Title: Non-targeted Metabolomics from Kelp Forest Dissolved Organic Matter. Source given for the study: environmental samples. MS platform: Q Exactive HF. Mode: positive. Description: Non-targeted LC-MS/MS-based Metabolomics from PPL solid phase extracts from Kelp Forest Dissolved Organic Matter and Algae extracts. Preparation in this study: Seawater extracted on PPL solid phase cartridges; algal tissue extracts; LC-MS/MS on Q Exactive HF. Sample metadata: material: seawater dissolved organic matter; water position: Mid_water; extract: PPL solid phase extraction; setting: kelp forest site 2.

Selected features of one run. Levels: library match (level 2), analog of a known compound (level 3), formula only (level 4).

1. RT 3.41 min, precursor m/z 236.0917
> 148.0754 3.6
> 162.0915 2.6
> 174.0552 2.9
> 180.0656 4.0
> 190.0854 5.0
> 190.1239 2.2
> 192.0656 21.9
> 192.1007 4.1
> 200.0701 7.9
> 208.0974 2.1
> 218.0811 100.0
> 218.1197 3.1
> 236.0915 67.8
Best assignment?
Ion formula C12H14NO4+; adduct and structure open. Estimated probability 1.00.
Peak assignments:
m/z 236.0915 C12H14NO4+ (precursor)
m/z 218.0811 C12H12NO3+ (loss of H2O)
m/z 192.0656 C10H10NO3+ (loss of C2H4O)
m/z 180.0656 C9H10NO3+ (loss of C3H4O)

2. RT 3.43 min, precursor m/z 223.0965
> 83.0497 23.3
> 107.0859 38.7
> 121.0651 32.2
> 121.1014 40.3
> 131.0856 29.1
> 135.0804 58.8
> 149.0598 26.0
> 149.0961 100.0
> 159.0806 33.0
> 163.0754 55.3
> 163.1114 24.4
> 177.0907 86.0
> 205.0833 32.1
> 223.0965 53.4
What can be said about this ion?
Ion formula C12H15O4+; adduct and structure open. Estimated probability 1.00.
Peak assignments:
m/z 223.0965 C12H15O4+ (precursor)
m/z 177.0907 C11H13O2+ (loss of CH2O2)
m/z 163.0754 C10H11O2+ (loss of C2H4O2)
m/z 159.0806 C11H11O+ (loss of CH2O2 + H2O)
m/z 149.0961 C10H13O+ (loss of C2H2O3)
m/z 149.0598 C9H9O2+ (loss of C3H6O2)
m/z 135.0804 C9H11O+ (loss of C3H4O3)
m/z 131.0856 C10H11+ (loss of C2H4O4)
m/z 121.1014 C9H13+ (loss of C3H2O4)
m/z 121.0651 C8H9O+ (loss of C4H6O3)
m/z 107.0859 C8H11+ (loss of C4H4O4)
m/z 83.0497 C5H7O+ (loss of C7H8O3)

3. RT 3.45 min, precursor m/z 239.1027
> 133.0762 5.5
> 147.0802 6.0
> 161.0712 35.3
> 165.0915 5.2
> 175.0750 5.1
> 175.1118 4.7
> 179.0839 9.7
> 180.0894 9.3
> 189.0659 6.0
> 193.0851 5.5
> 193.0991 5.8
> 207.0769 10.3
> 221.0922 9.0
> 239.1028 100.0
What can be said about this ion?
Ion C11H15N2O4+, likely [M+H]+ of C11H14N2O4; structure open. Estimated probability 0.94.
Peak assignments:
m/z 239.1028 C11H15N2O4+ (precursor)
m/z 221.0922 C11H13N2O3+ (loss of H2O)
m/z 207.0769 C10H11N2O3+ (loss of CH4O)
m/z 189.0659 C10H9N2O2+ (loss of CH6O2)
m/z 180.0894 C9H12N2O2+•
m/z 165.0915 C10H13O2+ (loss of CH2N2O2)
m/z 161.0712 C9H9N2O+ (loss of C2H6O3)
m/z 147.0802 C10H11O+ (loss of CH4N2O3)
m/z 133.0762 C8H9N2+ (loss of C3H6O4)
Structure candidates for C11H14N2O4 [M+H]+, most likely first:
3-[5-(3-methoxy-3-oxopropyl)pyrazin-2-yl]propanoic acid, COC(=O)CCc1cnc(CCC(=O)O)cn1 (0.17)
other (0.83)

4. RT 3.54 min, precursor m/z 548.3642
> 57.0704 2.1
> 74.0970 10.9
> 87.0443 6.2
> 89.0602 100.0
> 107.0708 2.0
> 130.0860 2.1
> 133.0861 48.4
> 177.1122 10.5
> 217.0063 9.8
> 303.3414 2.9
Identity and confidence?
Ion C24H54NO12+, likely [M+NH4]+ of C24H50O12; structure open. Estimated probability 0.92.
Peak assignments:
m/z 177.1122 C8H17O4+
m/z 133.0861 C6H13O3+
m/z 89.0602 C4H9O2+
m/z 87.0443 C4H7O2+
Structure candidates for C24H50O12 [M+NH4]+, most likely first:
CCOCCOCCOCCOCCOCCOCCOCCOCCOCCOCCOCCO (in silico) (0.13)
other (0.87)

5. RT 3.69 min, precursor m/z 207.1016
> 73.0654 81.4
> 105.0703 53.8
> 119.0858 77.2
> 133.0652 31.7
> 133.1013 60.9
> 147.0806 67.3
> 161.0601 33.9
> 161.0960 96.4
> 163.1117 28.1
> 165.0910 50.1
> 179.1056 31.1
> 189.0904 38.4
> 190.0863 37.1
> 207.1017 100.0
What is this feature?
Ion formula C12H15O3+; adduct and structure open. Estimated probability 1.00.
Peak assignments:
m/z 207.1017 C12H15O3+ (precursor)
m/z 165.0910 C10H13O2+ (loss of C2H2O)
m/z 163.1117 C11H15O+ (loss of CO2)
m/z 161.0960 C11H13O+ (loss of CH2O2)
m/z 161.0601 C10H9O2+ (loss of C2H6O)
m/z 147.0806 C10H11O+ (loss of C2H4O2)
m/z 133.1013 C10H13+ (loss of C2H2O3)
m/z 133.0652 C9H9O+ (loss of C3H6O2)
m/z 119.0858 C9H11+ (loss of C3H4O3)
m/z 105.0703 C8H9+ (loss of C4H6O3)
m/z 73.0654 C4H9O+ (loss of C8H6O2)

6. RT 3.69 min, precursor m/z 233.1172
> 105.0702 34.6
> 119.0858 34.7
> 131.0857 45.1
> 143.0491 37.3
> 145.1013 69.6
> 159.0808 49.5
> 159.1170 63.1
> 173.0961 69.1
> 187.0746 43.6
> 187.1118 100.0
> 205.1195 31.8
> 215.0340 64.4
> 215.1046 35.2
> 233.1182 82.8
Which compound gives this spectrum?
Ion formula C14H17O3+; adduct and structure open. Estimated probability 1.00.
Peak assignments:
m/z 233.1182 C14H17O3+ (precursor)
m/z 187.1118 C13H15O+ (loss of CH2O2)
m/z 173.0961 C12H13O+ (loss of C2H4O2)
m/z 159.1170 C12H15+ (loss of C2H2O3)
m/z 159.0808 C11H11O+ (loss of C3H6O2)
m/z 145.1013 C11H13+ (loss of C3H4O3)
m/z 143.0491 C10H7O+ (loss of C4H10O2)
m/z 131.0857 C10H11+ (loss of C4H6O3)
m/z 119.0858 C9H11+ (loss of C5H6O3)
m/z 105.0702 C8H9+ (loss of C6H8O3)

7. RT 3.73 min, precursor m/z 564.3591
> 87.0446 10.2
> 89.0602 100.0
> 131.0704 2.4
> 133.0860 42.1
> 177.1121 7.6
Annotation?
Level 3: C24H50O13 | [M+NH4]+ | dodecaethylene glycol or isomer | OCCOCCOCCOCCOCCOCCOCCOCCOCCOCCOCCOCCO.
Peak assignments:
m/z 177.1121 C8H17O4+
m/z 133.0860 C6H13O3+
m/z 131.0704 C6H11O3+
m/z 89.0602 C4H9O2+
m/z 87.0446 C4H7O2+

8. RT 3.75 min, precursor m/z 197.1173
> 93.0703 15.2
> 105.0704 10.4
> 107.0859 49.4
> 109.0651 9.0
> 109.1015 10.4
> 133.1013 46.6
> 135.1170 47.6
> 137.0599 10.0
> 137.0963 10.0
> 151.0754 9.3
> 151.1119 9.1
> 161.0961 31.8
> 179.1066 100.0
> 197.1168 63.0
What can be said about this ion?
Neutral formula C11H16O3 ([M+H]+); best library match Loliolide, SMILES CC1(C)CC(O)CC2(C)OC(=O)C=C12.
Peak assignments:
m/z 197.1168 C11H17O3+ (precursor)
m/z 179.1066 C11H15O2+ (loss of H2O)
m/z 161.0961 C11H13O+ (loss of 2 H2O)
m/z 151.1119 C10H15O+ (loss of CH2O2)
m/z 151.0754 C9H11O2+ (loss of C2H6O)
m/z 137.0963 C9H13O+ (loss of C2H4O2)
m/z 137.0599 C8H9O2+ (loss of C3H8O)
m/z 135.1170 C10H15+ (loss of CH2O3)
m/z 133.1013 C10H13+ (loss of CH2O2 + H2O)
m/z 109.1015 C8H13+ (loss of C3H4O3)
m/z 109.0651 C7H9O+ (loss of C4H8O2)
m/z 107.0859 C8H11+ (loss of C3H6O3)
m/z 105.0704 C8H9+ (loss of C3H8O3)
m/z 93.0703 C7H9+ (loss of C4H8O3)
